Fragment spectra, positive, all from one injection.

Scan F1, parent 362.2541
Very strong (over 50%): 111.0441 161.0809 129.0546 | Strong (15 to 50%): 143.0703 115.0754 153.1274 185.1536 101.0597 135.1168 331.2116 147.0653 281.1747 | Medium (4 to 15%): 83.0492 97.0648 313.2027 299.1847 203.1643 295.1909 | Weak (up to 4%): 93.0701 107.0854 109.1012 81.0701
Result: Likely formula C18H32O6 ([M+NH4]+, ion C18H36NO6+). Likely class: Fatty Acyls. Eluted at 625 s.
Peak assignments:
  m/z 83.0492 C5H7O+
  m/z 97.0648 C6H9O+
  m/z 101.0597 C5H9O2+
  m/z 111.0441 C6H7O2+
  m/z 115.0754 C6H11O2+
  m/z 129.0546 C6H9O3+
  m/z 135.1168 C10H15+
  m/z 143.0703 C7H11O3+
  m/z 147.0653 C6H11O4+
  m/z 153.1274 C10H17O+
  m/z 161.0809 C7H13O4+
  m/z 185.1536 C11H21O2+
  m/z 203.1643 C11H23O3+
  m/z 281.1747 C16H25O4+ (loss of C2H11NO2)
  m/z 295.1909 C17H27O4+ (loss of CH9NO2)
  m/z 299.1847 C16H27O5+ (loss of C2H9NO)
  m/z 331.2116 C17H31O6+ (loss of CH5N)

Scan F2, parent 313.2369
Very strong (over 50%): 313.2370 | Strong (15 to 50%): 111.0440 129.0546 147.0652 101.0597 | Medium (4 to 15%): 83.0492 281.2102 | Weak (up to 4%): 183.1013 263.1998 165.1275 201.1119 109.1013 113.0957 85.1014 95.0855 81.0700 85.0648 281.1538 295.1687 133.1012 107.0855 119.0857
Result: Composition C18H33O4+; not identified further. Likely class: Fatty Acyls. Eluted at 628 s.
Peak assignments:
  m/z 81.0700 C6H9+
  m/z 83.0492 C5H7O+
  m/z 85.1014 C6H13+
  m/z 95.0855 C7H11+
  m/z 101.0597 C5H9O2+
  m/z 109.1013 C8H13+
  m/z 111.0440 C6H7O2+
  m/z 113.0957 C7H13O+
  m/z 129.0546 C6H9O3+
  m/z 147.0652 C6H11O4+
  m/z 165.1275 C11H17O+
  m/z 183.1013 C10H15O3+
  m/z 201.1119 C10H17O4+
  m/z 263.1998 C17H27O2+ (loss of CH6O2)
  m/z 281.2102 C17H29O3+ (loss of CH4O)
  m/z 313.2370 C18H33O4+ precursor

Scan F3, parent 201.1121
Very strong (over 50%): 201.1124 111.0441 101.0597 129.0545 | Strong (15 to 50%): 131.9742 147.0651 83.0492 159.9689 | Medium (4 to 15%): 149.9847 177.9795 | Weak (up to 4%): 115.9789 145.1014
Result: Composition C10H17O4+; not identified further. Eluted at 628 s.
Peak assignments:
  m/z 83.0492 C5H7O+
  m/z 101.0597 C5H9O2+
  m/z 111.0441 C6H7O2+ (loss of C4H10O2)
  m/z 129.0545 C6H9O3+ (loss of C4H8O)
  m/z 147.0651 C6H11O4+ (loss of C4H6)
  m/z 201.1124 C10H17O4+ precursor

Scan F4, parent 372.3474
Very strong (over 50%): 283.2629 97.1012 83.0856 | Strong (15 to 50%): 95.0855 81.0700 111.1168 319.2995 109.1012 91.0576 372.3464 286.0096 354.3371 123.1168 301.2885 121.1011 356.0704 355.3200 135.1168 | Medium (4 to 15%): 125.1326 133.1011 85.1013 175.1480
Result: Composition C22H46NO3+; not identified further. Eluted at 629 s.
Peak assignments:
  m/z 81.0700 C6H9+
  m/z 83.0856 C6H11+
  m/z 85.1013 C6H13+
  m/z 95.0855 C7H11+
  m/z 97.1012 C7H13+
  m/z 109.1012 C8H13+
  m/z 111.1168 C8H15+
  m/z 121.1011 C9H13+
  m/z 123.1168 C9H15+
  m/z 125.1326 C9H17+
  m/z 133.1011 C10H13+
  m/z 135.1168 C10H15+
  m/z 175.1480 C13H19+
  m/z 283.2629 C18H35O2+ (loss of C4H11NO)
  m/z 301.2885 C22H37+ (loss of H9NO3)
  m/z 319.2995 C22H39O+ (loss of 2 H2O + NH3)
  m/z 354.3371 C22H44NO2+ (loss of H2O)
  m/z 355.3200 C22H43O3+ (loss of NH3)
  m/z 372.3464 C22H46NO3+ precursor

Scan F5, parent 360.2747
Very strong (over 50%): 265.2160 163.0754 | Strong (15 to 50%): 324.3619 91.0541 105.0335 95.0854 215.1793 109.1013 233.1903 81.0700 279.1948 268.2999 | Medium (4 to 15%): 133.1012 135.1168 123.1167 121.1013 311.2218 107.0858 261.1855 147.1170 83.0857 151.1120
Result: Likely formula C19H34O5 ([M+NH4]+, ion C19H38NO5+). Eluted at 630 s.
Peak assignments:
  m/z 81.0700 C6H9+
  m/z 83.0857 C6H11+
  m/z 91.0541 C7H7+
  m/z 95.0854 C7H11+
  m/z 105.0335 C7H5O+
  m/z 107.0858 C8H11+
  m/z 109.1013 C8H13+
  m/z 121.1013 C9H13+
  m/z 123.1167 C9H15+
  m/z 133.1012 C10H13+
  m/z 135.1168 C10H15+
  m/z 147.1170 C11H15+
  m/z 151.1120 C10H15O+
  m/z 163.0754 C10H11O2+
  m/z 215.1793 C16H23+
  m/z 233.1903 C16H25O+
  m/z 261.1855 C17H25O2+ (loss of C2H13NO3)
  m/z 265.2160 C17H29O2+ (loss of C2H9NO3)
  m/z 279.1948 C17H27O3+ (loss of C2H11NO2)
  m/z 311.2218 C18H31O4+ (loss of CH7NO)

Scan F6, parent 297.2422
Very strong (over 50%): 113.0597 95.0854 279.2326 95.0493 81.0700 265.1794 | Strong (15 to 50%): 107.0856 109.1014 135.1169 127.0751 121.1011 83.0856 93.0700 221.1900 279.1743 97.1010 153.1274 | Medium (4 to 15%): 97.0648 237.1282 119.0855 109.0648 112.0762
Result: Composition C18H33O3+; not identified further. Eluted at 633 s.
Peak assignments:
  m/z 81.0700 C6H9+
  m/z 83.0856 C6H11+
  m/z 93.0700 C7H9+
  m/z 95.0493 C6H7O+
  m/z 95.0854 C7H11+
  m/z 97.0648 C6H9O+
  m/z 97.1010 C7H13+
  m/z 107.0856 C8H11+
  m/z 109.0648 C7H9O+
  m/z 109.1014 C8H13+
  m/z 113.0597 C6H9O2+
  m/z 119.0855 C9H11+
  m/z 121.1011 C9H13+
  m/z 127.0751 C7H11O2+
  m/z 135.1169 C10H15+
  m/z 153.1274 C10H17O+
  m/z 221.1900 C15H25O+ (loss of C3H8O2)
  m/z 279.2326 C18H31O2+ (loss of H2O)

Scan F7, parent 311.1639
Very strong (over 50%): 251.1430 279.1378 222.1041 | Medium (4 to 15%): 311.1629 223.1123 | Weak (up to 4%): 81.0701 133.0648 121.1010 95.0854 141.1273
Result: Composition C20H23O3+; not identified further. Eluted at 634 s.
Peak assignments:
  m/z 222.1041 C16H14O+•
  m/z 223.1123 C16H15O+ (loss of C4H8O2)
  m/z 251.1430 C18H19O+ (loss of C2H4O2)
  m/z 279.1378 C19H19O2+ (loss of CH4O)
  m/z 311.1629 C20H23O3+ precursor

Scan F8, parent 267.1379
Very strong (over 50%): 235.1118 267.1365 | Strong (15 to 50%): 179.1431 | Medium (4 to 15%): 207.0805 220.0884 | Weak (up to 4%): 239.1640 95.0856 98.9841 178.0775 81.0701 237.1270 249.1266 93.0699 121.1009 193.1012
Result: Composition C18H19O2+; not identified further. Eluted at 635 s.
Peak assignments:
  m/z 207.0805 C15H11O+ (loss of C3H8O)
  m/z 235.1118 C17H15O+ (loss of CH4O)
  m/z 267.1365 C18H19O2+ precursor

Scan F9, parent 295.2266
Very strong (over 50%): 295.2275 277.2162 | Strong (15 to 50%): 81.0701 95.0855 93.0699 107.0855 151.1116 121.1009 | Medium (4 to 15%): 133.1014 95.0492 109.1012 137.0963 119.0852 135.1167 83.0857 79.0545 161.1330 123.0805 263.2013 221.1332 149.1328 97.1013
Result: Composition C18H31O3+; not identified further. Eluted at 637 s.
Peak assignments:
  m/z 79.0545 C6H7+
  m/z 81.0701 C6H9+
  m/z 83.0857 C6H11+
  m/z 93.0699 C7H9+
  m/z 95.0492 C6H7O+
  m/z 95.0855 C7H11+
  m/z 97.1013 C7H13+
  m/z 107.0855 C8H11+
  m/z 109.1012 C8H13+
  m/z 119.0852 C9H11+
  m/z 121.1009 C9H13+
  m/z 123.0805 C8H11O+
  m/z 133.1014 C10H13+
  m/z 135.1167 C10H15+
  m/z 137.0963 C9H13O+
  m/z 149.1328 C11H17+
  m/z 151.1116 C10H15O+
  m/z 161.1330 C12H17+
  m/z 263.2013 C17H27O2+ (loss of CH4O)
  m/z 277.2162 C18H29O2+ (loss of H2O)
  m/z 295.2275 C18H31O3+ precursor

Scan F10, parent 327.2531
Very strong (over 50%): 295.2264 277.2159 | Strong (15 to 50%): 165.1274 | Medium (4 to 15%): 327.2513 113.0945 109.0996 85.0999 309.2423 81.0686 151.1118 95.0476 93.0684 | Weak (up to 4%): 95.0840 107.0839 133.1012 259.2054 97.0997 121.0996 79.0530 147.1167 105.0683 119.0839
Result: Likely formula C19H34O4 ([M+H]+, ion C19H35O4+). Likely class: Fatty Acyls. Eluted at 638 s.
Ranked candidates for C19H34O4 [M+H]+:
  methyl 9,12-dioxooctadecanoate, CCCCCCC(=O)CCC(=O)CCCCCCCC(=O)OC (22%)
  methyl 8,11-dioxooctadecanoate, CCCCCCCC(=O)CCC(=O)CCCCCCC(=O)OC (3%)
  other (75%)
Peak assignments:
  m/z 151.1118 C10H15O+
  m/z 165.1274 C11H17O+
  m/z 277.2159 C18H29O2+ (loss of CH6O2)
  m/z 295.2264 C18H31O3+ (loss of CH4O)
  m/z 309.2423 C19H33O3+ (loss of H2O)
  m/z 327.2513 C19H35O4+ precursor

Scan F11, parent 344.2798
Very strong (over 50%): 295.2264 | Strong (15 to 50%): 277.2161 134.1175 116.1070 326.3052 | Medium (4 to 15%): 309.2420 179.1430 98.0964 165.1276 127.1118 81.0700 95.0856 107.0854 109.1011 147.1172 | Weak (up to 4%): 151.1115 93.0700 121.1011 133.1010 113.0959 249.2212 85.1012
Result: Composition C19H38NO4+; not identified further. Eluted at 639 s.
Peak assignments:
  m/z 81.0700 C6H9+
  m/z 95.0856 C7H11+
  m/z 107.0854 C8H11+
  m/z 109.1011 C8H13+
  m/z 127.1118 C8H15O+
  m/z 147.1172 C11H15+
  m/z 165.1276 C11H17O+
  m/z 179.1430 C12H19O+
  m/z 277.2161 C18H29O2+ (loss of CH9NO2)
  m/z 295.2264 C18H31O3+ (loss of CH7NO)
  m/z 309.2420 C19H33O3+ (loss of H2O + NH3)

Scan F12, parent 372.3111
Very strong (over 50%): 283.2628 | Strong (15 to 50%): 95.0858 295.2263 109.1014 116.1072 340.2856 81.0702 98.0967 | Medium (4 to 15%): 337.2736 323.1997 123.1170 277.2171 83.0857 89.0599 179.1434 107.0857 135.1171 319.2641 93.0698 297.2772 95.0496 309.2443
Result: Composition C21H42NO4+; not identified further. Eluted at 640 s.
Peak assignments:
  m/z 81.0702 C6H9+
  m/z 83.0857 C6H11+
  m/z 93.0698 C7H9+
  m/z 95.0496 C6H7O+
  m/z 95.0858 C7H11+
  m/z 107.0857 C8H11+
  m/z 109.1014 C8H13+
  m/z 123.1170 C9H15+
  m/z 135.1171 C10H15+
  m/z 179.1434 C12H19O+
  m/z 277.2171 C18H29O2+ (loss of C3H13NO2)
  m/z 283.2628 C18H35O2+ (loss of C3H7NO2)
  m/z 295.2263 C18H31O3+ (loss of C3H11NO)
  m/z 319.2641 C21H35O2+ (loss of 2 H2O + NH3)
  m/z 337.2736 C21H37O3+ (loss of H2O + NH3)
  m/z 340.2856 C20H38NO3+ (loss of CH4O)

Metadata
Source given for the study: environmental samples
Instrument: Q Exactive
Sample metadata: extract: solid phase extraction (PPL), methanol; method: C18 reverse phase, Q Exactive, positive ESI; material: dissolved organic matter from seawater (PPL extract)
Title: Lab ETNP 2017 and 2018
